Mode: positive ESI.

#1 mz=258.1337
strong (>30%): 112.0760 [C6H10NO+ loss of C6H10O4] 212.1281 [C11H18NO3+ loss of CH2O2] 222.1125 [C12H16NO3+ loss of 2 H2O] 240.1230 [C12H18NO4+ loss of H2O]
medium (5-30%): 67.0549 [C5H7+ loss of C7H13NO5] 69.0705 [C5H9+ loss of C7H11NO5] 71.0498 [C4H7O+ loss of C8H13NO4] 94.0656 [C6H8N+ loss of C6H12O5] 95.0496 [C6H7O+ loss of C6H13NO4] 100.0761 [C5H10NO+ loss of C7H10O4] 101.0601 [C5H9O2+ loss of C7H11NO3] 110.0604 [C6H8NO+ loss of C6H12O4] 111.0444 [C6H7O2+ loss of C6H13NO3] 113.0600 [C6H9O2+ loss of C6H11NO3] 114.0916 [C6H12NO+ loss of C6H8O4] 128.0708 [C6H10NO2+ loss of C6H10O3] 129.0547 [C6H9O3+ loss of C6H11NO2] 130.0864 [C6H12NO2+ loss of C6H8O3] 140.0707 [C7H10NO2+ loss of C5H10O3] 145.0164 194.1177 [C11H16NO2+ loss of CH2O2 + H2O] 204.1021 [C12H14NO2+ loss of 3 H2O] 241.0737 258.1340 [C12H20NO5+ (precursor)]
weak (<5%): 72.0814 83.0496 [C5H7O+ loss of C7H13NO4] 84.0814 97.0652 [C6H9O+ loss of C6H11NO4]
Assignment: Composition C12H20NO5+; not identified further. Retention time: 2.3 min.

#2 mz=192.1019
strong (>30%): 69.0705 [C5H9+ loss of C6H5NO2] 96.0448 [C5H6NO+ loss of C6H8O] 164.1069 [C10H14NO+ loss of CO] 192.1014 [C11H14NO2+ (precursor)]
medium (5-30%): 91.0546 [C7H7+ loss of C4H7NO2] 97.0655 [C6H9O+ loss of C5H5NO] 109.9032 145.9240 168.9405 168.9780
weak (<5%): 77.0587 140.9823
Assignment: Composition C11H14NO2+; not identified further. Retention time: 2.4 min.

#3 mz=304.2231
strong (>30%): 114.0917 [C6H12NO+ loss of C8H18N2O3]
medium (5-30%): 74.0971 [C4H12N+] 98.0604 [C5H8NO+] 100.0762 [C5H10NO+] 112.0759 [C6H10NO+ loss of C8H20N2O3] 128.0708 [C6H10NO2+ loss of C8H20N2O2] 149.9401 170.1171 [C9H16NO2+ loss of C5H14N2O2] 198.1124 231.1712 [C11H23N2O3+ loss of C3H7NO] 242.1385 259.1659 [C12H23N2O4+ loss of C2H7N] 304.2275
weak (<5%): 71.8779 85.0653 [C5H9O+] 111.0443 [C6H7O2+ loss of C8H23N3O2] 220.8836 276.0502
Assignment: Composition C14H30N3O4+; not identified further. Another ion of the same compound would help confirm this. Retention time: 2.4 min.

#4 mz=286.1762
strong (>30%): 114.0916 [C6H12NO+ loss of C7H12N2O3]
medium (5-30%): 69.0706 [C5H9+] 96.0813 [C6H10N+ loss of C7H14N2O4] 100.0759 [C5H10NO+ loss of C8H14N2O3] 128.0706 [C6H10NO2+ loss of C7H14N2O2] 142.0860 [C7H12NO2+ loss of C6H12N2O2] 142.1226 [C8H16NO+ loss of C5H8N2O3] 206.1181 [C12H16NO2+ loss of CH8N2O2] 224.1280 [C12H18NO3+ loss of CH6N2O] 252.8674 286.1797 [C13H24N3O4+ (precursor)]
weak (<5%): 74.0970 [C4H12N+] 100.1126 [C6H14N+ loss of C7H10N2O4] 113.9639 131.1184 159.9691 195.1486 206.8622 220.8836 227.1745 241.1552 [C12H21N2O3+ loss of CH3NO] 243.8529 262.8517 269.1497 [C13H21N2O4+ loss of NH3]
Assignment: Composition C13H24N3O4+; not identified further. Retention time: 2.4 min.

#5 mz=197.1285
strong (>30%): 96.0450 [C5H6NO+ loss of C5H11NO] 152.1071 [C9H14NO+ loss of CH3NO] 180.1019 [C10H14NO2+ loss of NH3]
medium (5-30%): 57.0703 [C4H9+ loss of C6H8N2O2] 79.0552 [C6H7+ loss of C4H10N2O2] 81.0703 [C6H9+ loss of C4H8N2O2] 84.0448 [C4H6NO+ loss of C6H11NO] 124.1115 [C8H14N+ loss of C2H3NO2] 151.0751 [C9H11O2+ loss of CH6N2] 162.0918 [C10H12NO+ loss of H2O + NH3] 197.1291 [C10H17N2O2+ (precursor)]
weak (<5%): 67.0547 70.0656 [C4H8N+ loss of C6H9NO2] 95.0856 [C7H11+ loss of C3H6N2O2] 97.0646 [C6H9O+ loss of C4H8N2O] 109.0645 [C7H9O+ loss of C3H8N2O] 174.0977
Assignment: Composition C10H17N2O2+; not identified further. Retention time: 2.5 min.

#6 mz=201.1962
strong (>30%): 114.0917 [C6H12NO+ loss of C5H13N] 184.1697 [C11H22NO+ loss of NH3]
medium (5-30%): 71.0862 [C5H11+ loss of C6H14N2O] 88.1126 [C5H14N+ loss of C6H11NO] 155.9749 156.9836 177.9565 201.1961 [C11H25N2O+ (precursor)]
weak (<5%): 79.0546 96.0812 102.9483 132.9590 159.9453
Assignment: C11H25N2O+; most likely C11H24N2O as [M+H]+. No structure assigned. Retention time: 2.5 min.
Candidates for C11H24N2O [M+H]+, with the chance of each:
  23% 6-amino-N-(2-methylbutyl)hexanamide, CCC(C)CNC(=O)CCCCCN
  8% 6-amino-N-(3-methylbutyl)hexanamide, CC(C)CCNC(=O)CCCCCN
  69% none of these

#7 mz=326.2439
strong (>30%): 326.2434 [C17H32N3O3+ (precursor)]
medium (5-30%): 74.0971 [C4H12N+] 96.0812 [C6H10N+] 100.0761 [C5H10NO+] 214.1438 [C11H20NO3+ loss of C6H12N2]
weak (<5%): 57.0705 [C4H9+] 69.0705 [C5H9+] 84.0812 [C5H10N+] 101.0600 [C5H9O2+] 113.1074 [C6H13N2+] 114.0914 [C6H12NO+] 118.0865 [C5H12NO2+] 209.1655 213.1594 [C11H21N2O2+ loss of C6H11NO] 280.1166 308.1133
Assignment: Composition C17H32N3O3+; not identified further. Retention time: 2.5 min.

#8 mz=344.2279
strong (>30%): 89.0602 [C4H9O2+] 114.0916 133.0860 [C6H13O3+]
medium (5-30%): 177.1123 [C8H17O4+ loss of C6H17NO4] 227.1754 228.1595 [C12H22NO3+ loss of C2H12O5]
weak (<5%): 131.1180 326.2080 327.2001
Assignment: Composition C14H34NO8+; not identified further. Likely class: Organooxygen compounds. Retention time: 2.5 min.

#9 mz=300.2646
strong (>30%): 170.1539 [C10H20NO+ loss of C6H14N2O] 187.1805 [C10H23N2O+ loss of C6H11NO] 300.2644 [C16H34N3O2+ (precursor)]
medium (5-30%): 57.0706 [C4H9+] 74.0971 [C4H12N+] 96.0812 [C6H10N+] 114.0916 [C6H12NO+ loss of C10H22N2O] 227.1753 [C12H23N2O2+ loss of C4H11N] 282.2538 [C16H32N3O+ loss of H2O] 283.2380 [C16H31N2O2+ loss of NH3]
weak (<5%): 69.0705 209.1647
Assignment: C16H34N3O2+; most likely C16H33N3O2 as [M+H]+. No structure assigned. Retention time: 2.6 min.

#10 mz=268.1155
strong (>30%): 154.0840 [C6H13NNaO2+ loss of C5H6O3] 268.1155 [C11H19NNaO5+ (precursor)]
medium (5-30%): 137.0208 [C5H6NaO3+ loss of C6H13NO2] 220.8837
weak (<5%): 74.0968 [C4H12N+ loss of C7H7NaO5] 97.0293 [C5H5O2+ loss of C6H14NNaO3] 113.9641 166.9173 202.8735 204.1017 208.1331 222.1112 [C10H17NNaO3+ loss of CH2O2] 222.1478 230.8677 244.8873
Assignment: C11H19NNaO5+; most likely C11H19NO5 as [M+Na]+. No structure assigned. Retention time: 2.6 min.

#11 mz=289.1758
strong (>30%): 114.0917 [C6H12NO+ loss of C7H13NO4] 240.1231 [C12H18NO4+ loss of CH7NO]
medium (5-30%): 71.0498 [C4H7O+] 84.0814 [C5H10N+] 85.0654 [C5H9O+] 96.0813 [C6H10N+ loss of C7H15NO5] 99.0444 [C5H7O2+ loss of C8H18N2O3] 109.0287 [C6H5O2+ loss of C7H20N2O3] 113.0601 [C6H9O2+ loss of C7H16N2O3] 127.0393 [C6H7O3+ loss of C7H18N2O2] 130.0864 [C6H12NO2+ loss of C7H13NO3] 141.0546 [C7H9O3+ loss of C6H16N2O2] 212.1284 [C11H18NO3+ loss of C2H7NO2] 222.1127 [C12H16NO3+ loss of CH9NO2] 254.1389 [C13H20NO4+ loss of H2O + NH3] 257.1498 [C12H21N2O4+ loss of CH4O] 271.1085
weak (<5%): 74.0972 81.0342 111.0443 [C6H7O2+ loss of C7H18N2O3] 112.0758 115.0756 131.1181 147.1132 [C6H15N2O2+ loss of C7H10O3]
Assignment: Best ion formula, uncertain: C13H25N2O5+. Retention time: 2.7 min.

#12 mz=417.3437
strong (>30%): 114.0917 [C6H12NO+] 227.1753 [C12H23N2O2+ loss of C9H22N2O2] 244.2022 [C12H26N3O2+ loss of C9H19NO2] 326.2439
medium (5-30%): 74.0971 [C4H12N+] 96.0816 [C6H10N+] 131.1181 [C6H15N2O+] 214.1445 [C11H20NO3+] 228.1594 [C12H22NO3+ loss of C9H23N3O] 327.2283 344.2552 [C17H34N3O4+ loss of C4H11N]
Assignment: Composition C21H45N4O4+; not identified further. Another ion of the same compound would help confirm this. Retention time: 2.7 min.

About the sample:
Source given for the study: environmental samples
Acquired on: Q Exactive
Method: LC-MS/MS positive mode, Q Exactive
Setting: shipboard incubation experiment
Material: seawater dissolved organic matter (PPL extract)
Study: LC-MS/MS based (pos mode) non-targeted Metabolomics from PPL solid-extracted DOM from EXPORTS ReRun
